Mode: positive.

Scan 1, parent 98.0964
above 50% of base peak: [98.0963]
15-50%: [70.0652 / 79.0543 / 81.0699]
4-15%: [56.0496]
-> Peaks explained: 81.0699 C6H9+, 70.0652 C4H8N+, 56.0496 C3H6N+. Likely formula C6H11N ([M+H]+, ion C6H12N+). Retention time: 1253 s. Collision energy 40.
Candidates, with the chance of each: 2-aminocyclohexanol, NC1CCCCC1O as [M+H-H2O]+ (0.05); 2,3,4,7-tetrahydro-1H-azepine, C1=CCNCCC1 as [M+H]+ (0.04); 6-methyl-2,3,4,5-tetrahydropyridine, CC1=NCCCC1 as [M+H]+ (0.03); none of these (0.88)

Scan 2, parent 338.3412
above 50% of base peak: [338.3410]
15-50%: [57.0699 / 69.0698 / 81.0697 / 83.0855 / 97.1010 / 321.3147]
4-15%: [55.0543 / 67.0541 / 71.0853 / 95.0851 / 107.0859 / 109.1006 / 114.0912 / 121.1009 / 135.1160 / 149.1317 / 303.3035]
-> Losses: H3N (ammonia) to 321.3147. Level 3: C22H43NO | [M+H]+ | FA 22:1 amide or isomer. The chain is known only by its carbons and double bonds. Retention time: 1252 s. Collision energy 40.

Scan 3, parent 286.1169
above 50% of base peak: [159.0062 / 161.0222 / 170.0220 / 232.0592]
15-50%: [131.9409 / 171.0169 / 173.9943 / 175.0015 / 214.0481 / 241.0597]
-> Unassigned. Retention time: 1253 s. Collision energy 40.

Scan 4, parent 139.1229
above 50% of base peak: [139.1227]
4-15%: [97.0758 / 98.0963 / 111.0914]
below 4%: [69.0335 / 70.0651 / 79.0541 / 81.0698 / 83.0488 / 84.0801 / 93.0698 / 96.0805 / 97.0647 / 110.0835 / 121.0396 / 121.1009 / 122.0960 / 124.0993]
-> Peaks explained: 122.0960 C8H12N+, 111.0914 C6H11N2+, 98.0963 C6H12N+, 97.0758 C5H9N2+, 96.0805 C6H10N+, 70.0651 C4H8N+. The ion is C8H15N2+. Retention time: 1252 s. Collision energy 40.

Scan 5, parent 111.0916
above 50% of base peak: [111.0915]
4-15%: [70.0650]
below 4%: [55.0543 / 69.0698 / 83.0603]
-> Fragment formulas: 70.0650 C4H8N+, 69.0698 C5H9+, 55.0543 C4H7+. The ion is C6H11N2+. Retention time: 1253 s. Collision energy 40.

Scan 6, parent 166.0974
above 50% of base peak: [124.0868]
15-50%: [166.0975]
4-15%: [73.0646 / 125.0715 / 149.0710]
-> Main product ions: 125.0715 C6H9N2O+, 124.0868 C6H10N3+, 73.0646 C4H9O+. The ion is C8H12N3O+. Retention time: 1253 s. Collision energy 40.

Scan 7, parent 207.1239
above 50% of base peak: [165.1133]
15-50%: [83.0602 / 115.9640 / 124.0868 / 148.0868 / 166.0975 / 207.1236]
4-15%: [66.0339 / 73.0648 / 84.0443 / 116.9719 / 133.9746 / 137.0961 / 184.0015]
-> Main product ions: 165.1133 C8H13N4+, 148.0868 C8H10N3+, 83.0602 C4H7N2+. The ion is C10H15N4O+. Retention time: 1254 s. Collision energy 40.

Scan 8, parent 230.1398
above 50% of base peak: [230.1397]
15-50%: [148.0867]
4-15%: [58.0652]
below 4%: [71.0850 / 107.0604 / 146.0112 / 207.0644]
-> Assigned ions: 148.0867 C8H10N3+, 107.0604 C6H7N2+, 58.0652 C3H8N+. Ion formula probably C12H16N5+. Retention time: 1254 s. Collision energy 40.

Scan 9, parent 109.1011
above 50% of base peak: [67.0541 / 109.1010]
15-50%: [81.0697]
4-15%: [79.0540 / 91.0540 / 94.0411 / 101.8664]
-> Fragments: 81.0697 C6H9+, 79.0540 C6H7+, 67.0541 C5H7+. The ion is C8H13+. Retention time: 1254 s. Collision energy 40.

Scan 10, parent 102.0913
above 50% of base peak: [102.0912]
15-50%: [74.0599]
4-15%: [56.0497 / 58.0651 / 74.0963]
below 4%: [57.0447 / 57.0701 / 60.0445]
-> Peaks explained: 74.0963 C4H12N+, 74.0599 C3H8NO+, 60.0445 C2H6NO+, 58.0651 C3H8N+, 57.0701 C4H9+, 56.0497 C3H6N+. The ion is C5H12NO+. Retention time: 1253 s. Collision energy 40.

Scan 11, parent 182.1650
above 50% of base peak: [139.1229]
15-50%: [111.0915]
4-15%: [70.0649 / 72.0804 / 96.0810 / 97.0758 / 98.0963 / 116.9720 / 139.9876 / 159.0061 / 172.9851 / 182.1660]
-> Likely formula C10H19N3 ([M+H]+, ion C10H20N3+). Retention time: 1254 s. Collision energy 40.

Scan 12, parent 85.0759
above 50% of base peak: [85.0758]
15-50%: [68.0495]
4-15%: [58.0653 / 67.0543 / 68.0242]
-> Fragment formulas: 68.0495 C4H6N+, 58.0653 C3H8N+. Likely formula C4H8N2 ([M+H]+, ion C4H9N2+). Retention time: 1254 s. Collision energy 40.

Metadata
Acquired on: Thermo Q Exactive HF-X Orbitrap
This injection: method: data-dependent MS/MS, positive mode; run type: pooled QC; chromatography: HILIC; SeQuant ZIC- pHILIC (150 x 2.1mm,5um); material: Brain
Data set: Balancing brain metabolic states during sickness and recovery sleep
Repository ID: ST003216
